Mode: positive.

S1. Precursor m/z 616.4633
* [89.0603] 100 C4H9O2+
* [133.0861] 34 C6H13O3+
* [71.0862] 19 C5H11+
* [57.0706] 16 C4H9+
* [85.1018] 12 C6H13+
* [177.1120] 8 C8H17O4+
* [87.0446] 8 C4H7O2+
* [303.3345] 6
* [73.0652] 5 C4H9O+
Interpretation: Ion C30H66NO11+, likely [M+NH4]+ of C30H62O11; structure open. Class: Organooxygen compounds. Confidence 0.97. RT = 590 s.
Possible structures for C30H62O11 [M+NH4]+ (probability): CCCCCCCCCCOCCOCCOCCOCCOCCOCCOCCOCCOCCOCCO (46%) | not listed (54%)

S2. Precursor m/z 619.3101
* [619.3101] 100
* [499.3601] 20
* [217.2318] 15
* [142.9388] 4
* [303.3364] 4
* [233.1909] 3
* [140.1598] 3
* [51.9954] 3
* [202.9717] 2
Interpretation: Not annotated. RT = 607 s

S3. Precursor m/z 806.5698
* [184.0734] 100 C5H15NO4P+
* [86.0970] 19 C5H12N+
* [125.0000] 10 C2H6O4P+
* [60.0814] 4 C3H10N+
Interpretation: phosphatidylcholine; PC 38:6; C46H80NO8P; [M+H]+. RT = 613 s

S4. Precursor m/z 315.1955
* [187.1118] 100 C13H15O+
* [315.1955] 29 precursor
* [199.1119] 10 C14H15O+
* [213.1275] 8 C15H17O+
* [227.1432] 6 C16H19O+ loss of C4H8O2
* [269.1898] 6
* [171.0806] 5 C12H11O+
* [147.0805] 5 C10H11O+
* [145.0648] 4 C10H9O+
Interpretation: [M+H]+, C20H26O3, CC(C)c1ccc2c(c1)C(=O)CC1C(C)(C(=O)O)CCCC21C, 1,4a-dimethyl-9-oxo-7-propan-2-yl-3,4,10,10a-tetrahydro-2H-phenanthrene-1-carboxylic acid [level 2]. Belongs to Lipids and lipid-like molecules > Prenol lipids. RT = 587 s

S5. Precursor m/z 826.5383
* [184.0733] 100 C5H15NO4P+
* [86.0969] 19 C5H12N+
* [125.0000] 10 C2H6O4P+
* [60.0815] 4 C3H10N+
Interpretation: Fragments are those of a phosphatidylcholine. Mass fits PC 40:10, C48H76NO8P, as [M+H]+. RT = 614 s

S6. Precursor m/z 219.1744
* [219.1743] 100 precursor
* [137.0961] 24 C9H13O+ loss of C6H10
* [82.9454] 20
* [203.1432] 16 C14H19O+ loss of CH4
* [163.1119] 12 C11H15O+ loss of C4H8
* [107.0856] 11 C8H11+
* [159.1168] 10 C12H15+ loss of C3H8O
* [95.0861] 9 C7H11+
* [121.0652] 8 C8H9O+ loss of C7H14
* [121.1015] 8 C9H13+ loss of C6H10O
* [83.0859] 6 C6H11+
* [201.1631] 6
* [81.0705] 5 C6H9+
* [123.1174] 5 C9H15+ loss of C6H8O
* [145.1020] 5 C11H13+ loss of C4H10O
* [69.0703] 5 C5H9+
* [119.0858] 5 C9H11+
* [135.1177] 4 C10H15+ loss of C5H8O
Interpretation: The ion is C15H23O+. Confidence 1.00. RT = 614 s.
Possible structures for C15H22O [M+H]+ (probability): Nootkatone, C=C(C)C1CCC2=CC(=O)CC(C)C2(C)C1 (22%) | CC(=O)C1=CC=C2C(C)(C)CCCC2(C)C1 (5%) | not listed (73%)

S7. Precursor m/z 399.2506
* [57.0705] 100 C4H9+
* [101.0965] 54 C6H13O+
* [199.0732] 53 C6H16O5P+
* [83.0861] 35 C6H11+
* [55.0550] 35 C4H7+
* [98.9846] 17 H4O4P+
* [143.0104] 12 C2H8O5P+
* [74.0973] 9
* [109.8976] 6
* [197.0303] 5
* [83.0811] 5
* [106.8627] 5
Interpretation: C18H39O7P, seen as [M+H]+. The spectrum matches Tri(butoxyethyl)phosphate, CCCCOCCOP(=O)(OCCOCCCC)OCCOCCCC (MSI level 2). RT = 604 s

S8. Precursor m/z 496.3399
* [184.0734] 100 C5H15NO4P+
* [104.1074] 88 C5H14NO+
* [89.0601] 31
* [86.0971] 23 C5H12N+
* [74.0972] 18 C4H12N+
* [57.0707] 12 C4H9+
* [71.0861] 10 C5H11+
* [125.0000] 9 C2H6O4P+
* [133.0869] 7
* [332.7856] 6
* [55.9978] 5
* [174.9861] 5
* [322.2375] 5
Interpretation: LPC 16:0, C24H50NO7P, [M+H]+; lysophosphatidylcholine by its class-specific fragments. RT = 587 s

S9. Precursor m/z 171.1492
* [89.0714] 100 C3H9N2O+ loss of C6H10
* [72.0450] 97 C3H6NO+ loss of C6H13N
* [171.1492] 95 precursor
* [83.0861] 27 C6H11+ loss of C3H8N2O
* [55.0549] 12 C4H7+
* [100.1125] 10 C6H14N+ loss of C3H5NO
* [148.9771] 4
Interpretation: Ion C9H19N2O+, likely [M+H]+ of C9H18N2O; structure open. Confidence 0.90. RT = 604 s.
Possible structures for C9H18N2O [M+H]+ (probability): 3-Cyclohexyl-1,1-dimethylurea, CN(C)C(=O)NC1CCCCC1 (14%) | not listed (86%)

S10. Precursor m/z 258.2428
* [230.2478] 100 C14H32NO+ loss of CO
* [258.2436] 55 precursor
* [240.2320] 32 C15H30NO+ loss of H2O
* [72.0449] 21 C3H6NO+
* [57.0707] 17 C4H9+
* [62.0608] 11 C2H8NO+
* [71.0860] 11 C5H11+
* [85.1016] 8 C6H13+
* [212.2374] 8 C14H30N+ loss of CH2O2
* [58.0655] 6 C3H8N+
Interpretation: Ion C15H32NO2+, likely [M+H]+ of C15H31NO2; structure open. Class: Carboxylic acids and derivatives. Confidence 0.93. RT = 599 s.
Possible structures for C15H31NO2 [M+H]+ (probability): CCCCCCCCCCCCN(C=O)CCO (in silico) (20%) | not listed (80%)

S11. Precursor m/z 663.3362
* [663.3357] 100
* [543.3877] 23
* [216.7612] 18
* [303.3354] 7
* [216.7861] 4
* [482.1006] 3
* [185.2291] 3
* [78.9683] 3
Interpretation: No annotation. RT = 611 s

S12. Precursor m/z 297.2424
* [57.0706] 100 C4H9+
* [95.0861] 82 C7H11+
* [71.0862] 81 C5H11+
* [237.2215] 67 C16H29O+ loss of C2H4O2
* [297.2421] 64 precursor
* [81.0704] 55 C6H9+
* [85.1018] 49 C6H13+
* [109.1016] 39 C8H13+
* [67.0550] 37 C5H7+
* [197.1900] 32 C13H25O+
* [121.1012] 30 C9H13+
* [83.0862] 28 C6H11+
* [97.1018] 25 C7H13+
* [69.0706] 25 C5H9+
* [123.1169] 23 C9H15+
* [107.0861] 20 C8H11+
* [135.1175] 17 C10H15+
* [55.0549] 16 C4H7+
Interpretation: The ion is C18H33O3+. Confidence 1.00. RT = 614 s

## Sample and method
Source given for the study: environmental samples
Mass spectrometer: Q Exactive HF
Preparation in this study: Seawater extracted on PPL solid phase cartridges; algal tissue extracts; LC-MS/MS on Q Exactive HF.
This injection: material: algal tissue extract; setting: kelp forest site 2
Title: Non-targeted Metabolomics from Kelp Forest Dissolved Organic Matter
